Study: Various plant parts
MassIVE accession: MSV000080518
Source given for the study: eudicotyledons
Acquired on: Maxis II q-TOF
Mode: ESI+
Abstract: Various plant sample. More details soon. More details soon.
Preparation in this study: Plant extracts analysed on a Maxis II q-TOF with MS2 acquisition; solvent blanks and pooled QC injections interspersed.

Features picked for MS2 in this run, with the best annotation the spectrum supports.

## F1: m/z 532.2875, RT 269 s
+++ [over 25%] at m/z 295.1685 [C20H23O2+].
++ [5 to 25%] at m/z 296.1717	267.1732 [C19H23O+]	277.1578 [C20H21O+]	355.1893 [C22H27O4+ loss of C7H15NO4]	313.1782 [C20H25O3+]	249.1616 [C19H21+]	395.2227 [C25H31O4+ loss of C4H11NO4]	159.0797 [C11H11O+]	337.1814	83.0511	225.1268 [C16H17O+].
+ [up to 5%] at m/z 253.1222 [C17H17O2+]	278.1611	211.1095 [C15H15O+]	356.1903	213.1253	293.1524	237.1243	377.2096	268.1775	253.1568	203.0692	221.1331	171.0795	327.1939	297.1752	199.1097.
What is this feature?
Ion C29H42NO8+, likely [M+NH4]+ of C29H38O8; structure open. Class: Prenol lipids.

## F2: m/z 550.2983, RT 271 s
+++ [over 25%] at m/z 431.2063 [C24H31O7+ loss of C5H13NO2]	473.2535 [C27H37O7+ loss of C2H7NO2]	311.1636 [C20H23O3+]	329.1733 [C20H25O4+]	283.1674 [C19H23O2+]	432.2106	474.2559.
++ [5 to 25%] at m/z 301.1776 [C19H25O3+]	291.1217 [C16H19O5+]	241.1211 [C16H17O2+]	255.1367 [C17H19O2+]	312.1656	330.1774	371.1837 [C22H27O5+ loss of C7H17NO4]	293.1530 [C20H21O2+]	284.1726	213.1274 [C15H17O+]	265.1582 [C19H21O+]	245.1163 [C15H17O3+]	273.1850 [C18H25O2+]	231.1013 [C14H15O3+]	209.1312 [C16H17+]	241.1531	269.1534 [C18H21O2+]	255.1721 [C18H23O+]	229.1194 [C15H17O2+]	161.0969 [C11H13O+]	231.1354 [C15H19O2+].
Which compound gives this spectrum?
Ion C29H44NO9+, likely [M+NH4]+ of C29H40O9; structure open.

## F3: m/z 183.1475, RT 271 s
+++ [over 25%] at m/z 156.1372 [C9H18NO+ loss of HCN]	72.0844.
++ [5 to 25%] at m/z 183.1493 [precursor]	157.1414.
+ [up to 5%] at m/z 97.9696	73.0858	130.9688.
What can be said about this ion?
Ion C10H19N2O+, likely [M+H]+ of C10H18N2O; structure open.
Ranked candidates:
- N-(1-cyano-2-methylpropyl)-3-methylbutanamide, CC(C)CC(=O)NC(C#N)C(C)C as [M+H]+ (8%)
- Valrocemide, CCCC(CCC)C(=O)NCC(N)=O as [M+H-H2O]+ (4%)
- N-(1-cyano-2-methylpropyl)-2,2-dimethylpropanamide, CC(C)C(C#N)NC(=O)C(C)(C)C as [M+H]+ (4%)
- something else (84%)

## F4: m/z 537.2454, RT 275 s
+++ [over 25%] at m/z 105.0339 [C7H5O+]	537.2464 [precursor]	437.1938 [C26H29O6+ loss of C5H8O2]	295.1681 [C20H23O2+]	313.1784 [C20H25O3+]	267.1720 [C19H23O+].
++ [5 to 25%] at m/z 377.1732 [C24H25O4+ loss of C7H12O4]	161.0951 [C11H13O+]	277.1565 [C20H21O+]	285.1822 [C19H25O2+]	249.1626 [C19H21+]	438.1975	225.1265 [C16H17O+]	355.1898 [C22H27O4+ loss of C9H10O4]	296.1718	229.1571 [C16H21O+]	314.1814	268.1770	373.1988 [C22H29O5+ loss of C9H8O3]	239.1783 [C18H23+]	173.0937 [C12H13O+]	253.1593 [C18H21O+]	187.1089	477.2255 [C29H33O6+ loss of C2H4O2]	239.1397 [C17H19O+]	171.1154 [C13H15+]	106.0375	201.1266 [C14H17O+].
What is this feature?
The ion is C31H37O8+.

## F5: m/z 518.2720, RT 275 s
+++ [over 25%] at m/z 295.1689 [C18H24NaO2+]	313.1792.
++ [5 to 25%] at m/z 296.1706	277.1580	337.1799	355.1892 [C20H28NaO4+ loss of C6H13NO4]	267.1737	237.1257	279.1716	249.1655 [C19H21+].
+ [up to 5%] at m/z 518.2730 [precursor]	314.1803	253.1216	268.1764	239.1068 [C16H15O2+]	381.2034	356.1937	278.1627	297.1806	211.1085	225.1245	363.1911	338.1809	415.2115	273.1101	327.1936	239.1803	171.0800.
What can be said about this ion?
The ion is C26H41NNaO8+. Another ion of the same compound would help confirm this.

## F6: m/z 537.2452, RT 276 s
+++ [over 25%] at m/z 105.0342 [C7H5O+]	537.2477 [precursor]	295.1684 [C20H23O2+]	313.1783 [C20H25O3+]	267.1737 [C19H23O+].
++ [5 to 25%] at m/z 437.1930 [C26H29O6+ loss of C5H8O2]	285.1836 [C19H25O2+]	296.1721	161.0946 [C11H13O+]	229.1554	239.1429 [C17H19O+]	225.1273 [C16H17O+]	106.0377	249.1623 [C19H21+]	277.1551 [C20H21O+]	377.1703 [C24H25O4+ loss of C7H12O4]	373.1991 [C22H29O5+ loss of C9H8O3]	355.1903 [C22H27O4+ loss of C9H10O4]	331.1895 [C20H27O4+]	229.1192 [C15H17O2+]	268.1765	201.1280 [C14H17O+]	239.1777 [C18H23+]	253.1571 [C18H21O+]	211.1105 [C15H15O+]	187.1104 [C13H15O+]	173.0969 [C12H13O+]	255.1377 [C17H19O2+].
Best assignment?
The ion is C31H37O8+.

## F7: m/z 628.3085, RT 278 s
+++ [over 25%] at m/z 313.1790 [C20H25O3+]	295.1689 [C20H23O2+]	551.2648 [C32H39O8+ loss of C2H7NO2]	267.1734 [C19H23O+]	285.1840 [C19H25O2+]	552.2690	373.1984 [C22H29O5+]	331.1898 [C20H27O4+].
++ [5 to 25%] at m/z 229.1577 [C16H21O+]	355.1905 [C22H27O4+]	91.0551 [C7H7+]	161.0965 [C11H13O+]	296.1715	239.1407 [C17H19O+]	225.1275 [C16H17O+]	314.1821	277.1591 [C20H21O+]	187.1125 [C13H15O+]	249.1621 [C19H21+]	257.1877 [C18H25O+]	257.1513 [C17H21O2+]	229.1199 [C15H17O2+]	415.2052	286.1878	268.1756	197.1303 [C15H17+]	201.1274 [C14H17O+]	211.1096 [C15H15O+].
Identity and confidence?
Ion C34H46NO10+, likely [M+NH4]+ of C34H42O10; structure open. Class: Prenol lipids.

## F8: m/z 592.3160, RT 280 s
+++ [over 25%] at m/z 515.2672 [C29H39O8+ loss of C2H7NO2]	475.2359 [C26H35O8+ loss of C5H11NO2]	313.1805 [C20H25O3+]	295.1693 [C20H23O2+]	516.2708	267.1743 [C19H23O+]	83.0517	476.2381.
++ [5 to 25%] at m/z 285.1845 [C19H25O2+]	373.2011 [C22H29O5+]	355.1901 [C22H27O4+]	161.0958 [C11H13O+]	277.1577 [C20H21O+]	293.1532 [C20H21O2+]	249.1634 [C19H21+]	239.1423 [C17H19O+]	415.2116 [C24H31O6+ loss of C7H15NO4]	314.1829	296.1724	225.1272 [C16H17O+]	229.1579 [C16H21O+]	331.1901 [C20H27O4+]	253.1576 [C18H21O+]	201.1267 [C14H17O+]	353.1739 [C22H25O4+]	268.1774	229.1214 [C15H17O2+]	177.0905 [C11H13O2+].
What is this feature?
Ion C31H46NO10+, likely [M+NH4]+ of C31H42O10; structure open.
